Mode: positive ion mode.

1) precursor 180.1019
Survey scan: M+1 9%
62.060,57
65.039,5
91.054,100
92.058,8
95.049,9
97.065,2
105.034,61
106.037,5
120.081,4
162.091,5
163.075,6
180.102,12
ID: Ion C10H14NO2+, likely [M+H]+ of C10H13NO2; structure open. Confidence 0.96. RT 283 s. Collision energy 53.
Candidates for C10H13NO2 [M+H]+, with the chance of each: 43% 2-aminoethyl 2-phenylacetate, NCCOC(=O)Cc1ccccc1; 5% N-(2-hydroxyethyl)-2-phenylacetamide, O=C(Cc1ccccc1)NCCO; 52% other
Peaks: 180.102 precursor; 163.075 C10H11O2+ (loss of NH3); 162.091 C10H12NO+ (loss of H2O); 105.034 C7H5O+ (loss of C3H9NO); 95.049 C6H7O+ (loss of C4H7NO); 91.054 C7H7+ (loss of C3H7NO2); 65.039 C5H5+; 62.060 C2H8NO+

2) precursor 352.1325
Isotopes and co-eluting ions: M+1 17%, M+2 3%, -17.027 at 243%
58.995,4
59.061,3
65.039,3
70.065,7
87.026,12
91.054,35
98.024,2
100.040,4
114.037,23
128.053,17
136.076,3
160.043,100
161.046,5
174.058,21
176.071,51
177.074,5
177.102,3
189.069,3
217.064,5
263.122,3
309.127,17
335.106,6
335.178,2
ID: The ion is C16H22N3O4S+. Confidence 1.00. RT 281 s. Collision energy 53.
Peaks: 335.106 C16H19N2O4S+ (loss of NH3); 309.127 C15H21N2O3S+ (loss of HNCO); 217.064 C8H13N2O3S+; 176.071 C10H10NO2+; 174.058 C7H12NO2S+; 160.043 C6H10NO2S+; 128.053 C6H10NS+; 114.037 C5H8NS+; 91.054 C7H7+; 87.026 C4H7S+; 70.065 C4H8N+; 58.995 C2H3S+

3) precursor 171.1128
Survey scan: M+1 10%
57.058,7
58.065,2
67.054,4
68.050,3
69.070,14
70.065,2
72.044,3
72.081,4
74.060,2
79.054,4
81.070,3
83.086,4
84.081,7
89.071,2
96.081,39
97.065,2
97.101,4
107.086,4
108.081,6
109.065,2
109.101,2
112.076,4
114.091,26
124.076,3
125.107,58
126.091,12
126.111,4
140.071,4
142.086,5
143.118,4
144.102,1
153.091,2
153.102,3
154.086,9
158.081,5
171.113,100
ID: The ion is C8H15N2O2+. Confidence 0.99. RT 278 s. Collision energy 53.
Peaks: 171.113 precursor; 154.086 C8H12NO2+ (loss of NH3); 153.102 C8H13N2O+ (loss of H2O); 143.118 C7H15N2O+ (loss of CO); 142.086 C7H12NO2+ (loss of CH3N); 140.071 C7H10NO2+ (loss of CH5N); 126.091 C7H12NO+ (loss of CH3NO); 125.107 C7H13N2+ (loss of CH2O2); 124.076 C7H10NO+ (loss of CH5NO); 114.091 C6H12NO+ (loss of C2H3NO); 112.076 C6H10NO+ (loss of C2H5NO); 108.081 C7H10N+ (loss of CH5NO2); 97.101 C7H13+ (loss of CH2N2O2); 96.081 C6H10N+ (loss of C2H5NO2); 84.081 C5H10N+ (loss of C3H5NO2); 83.086 C6H11+ (loss of C2H4N2O2); 81.070 C6H9+ (loss of C2H6N2O2); 79.054 C6H7+ (loss of C2H8N2O2); 72.081 C4H10N+ (loss of C4H5NO2); 72.044 C3H6NO+ (loss of C5H9NO); 69.070 C5H9+; 68.050 C4H6N+; 67.054 C5H7+

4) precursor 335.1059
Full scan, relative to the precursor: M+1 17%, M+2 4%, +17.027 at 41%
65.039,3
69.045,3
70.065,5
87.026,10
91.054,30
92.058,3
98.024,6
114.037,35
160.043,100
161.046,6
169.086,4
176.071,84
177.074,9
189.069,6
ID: Neutral formula C16H18N2O4S ([M+H]+); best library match Penicillin G, SMILES CC1(C)SC2C(NC(=O)Cc3ccccc3)C(=O)N2C1C(=O)O. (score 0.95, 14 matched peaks). RT 280 s. Collision energy 53.
Peaks: 176.071 C10H10NO2+; 160.043 C6H10NO2S+; 114.037 C5H8NS+; 98.024 C4H4NO2+; 91.054 C7H7+ benzyl/tropylium; 87.026 C4H7S+; 70.065 C4H8N+; 69.045 C3H5N2+

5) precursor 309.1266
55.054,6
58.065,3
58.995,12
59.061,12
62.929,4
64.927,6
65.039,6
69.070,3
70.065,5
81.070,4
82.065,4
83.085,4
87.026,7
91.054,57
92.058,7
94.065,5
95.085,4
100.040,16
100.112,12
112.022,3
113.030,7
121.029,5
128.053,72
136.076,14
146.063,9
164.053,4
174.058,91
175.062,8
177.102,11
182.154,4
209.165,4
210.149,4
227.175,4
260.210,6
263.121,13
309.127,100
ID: The ion is C15H21N2O3S+. Confidence 1.00. RT 284 s. Collision energy 53.
Peaks: 309.127 precursor; 263.121 C14H19N2OS+ (loss of CH2O2); 210.149 C12H20NO2+ (loss of C3HNOS); 209.165 C12H21N2O+ (loss of C3O2S); 177.102 C10H13N2O+; 174.058 C7H12NO2S+; 146.063 C6H12NOS+; 136.076 C8H10NO+; 128.053 C6H10NS+; 121.029 C7H5O2+; 100.112 C6H14N+; 100.040 C4H6NO2+; 95.085 C7H11+; 94.065 C6H8N+; 91.054 C7H7+; 87.026 C4H7S+; 83.085 C6H11+; 82.065 C5H8N+; 81.070 C6H9+; 70.065 C4H8N+; 65.039 C5H5+; 59.061 C2H7N2+; 58.995 C2H3S+; 55.054 C4H7+

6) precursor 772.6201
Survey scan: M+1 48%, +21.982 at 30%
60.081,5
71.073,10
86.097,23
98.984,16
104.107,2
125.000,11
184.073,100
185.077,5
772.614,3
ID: [M+H]+ of PC O-36:2, C44H86NO7P (rule-based lipid annotation). RT 278 s. Collision energy 53.
Peaks: 772.614 precursor; 184.073 C5H15NO4P+; 125.000 C2H6O4P+; 98.984 H4O4P+; 86.097 C5H12N+; 60.081 C3H10N+

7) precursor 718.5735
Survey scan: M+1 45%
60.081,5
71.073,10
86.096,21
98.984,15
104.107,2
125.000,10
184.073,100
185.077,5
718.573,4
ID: Lipid: PC O-32:1 (C40H80NO7P, [M+H]+). RT 282 s. Collision energy 53.
Peaks: 718.573 precursor; 184.073 C5H15NO4P+; 125.000 C2H6O4P+; 98.984 H4O4P+; 86.096 C5H12N+; 60.081 C3H10N+

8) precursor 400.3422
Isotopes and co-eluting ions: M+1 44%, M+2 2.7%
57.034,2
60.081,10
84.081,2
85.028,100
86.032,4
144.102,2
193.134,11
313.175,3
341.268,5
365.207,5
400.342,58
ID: The ion is C23H46NO4+. Confidence 1.00. RT 276 s. Collision energy 53.
Peaks: 400.342 precursor; 85.028 C4H5O2+; 60.081 C3H10N+

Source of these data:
Mass spectrometer: Thermo Q Exactive Orbitrap
Run type: pooled QC
Method: MS/MS positive mode
Sample: material: Cultured cells; chromatography: HILIC; SeQuant ZIC-pHILIC (150 x 4.2 mm, 5 um)
Data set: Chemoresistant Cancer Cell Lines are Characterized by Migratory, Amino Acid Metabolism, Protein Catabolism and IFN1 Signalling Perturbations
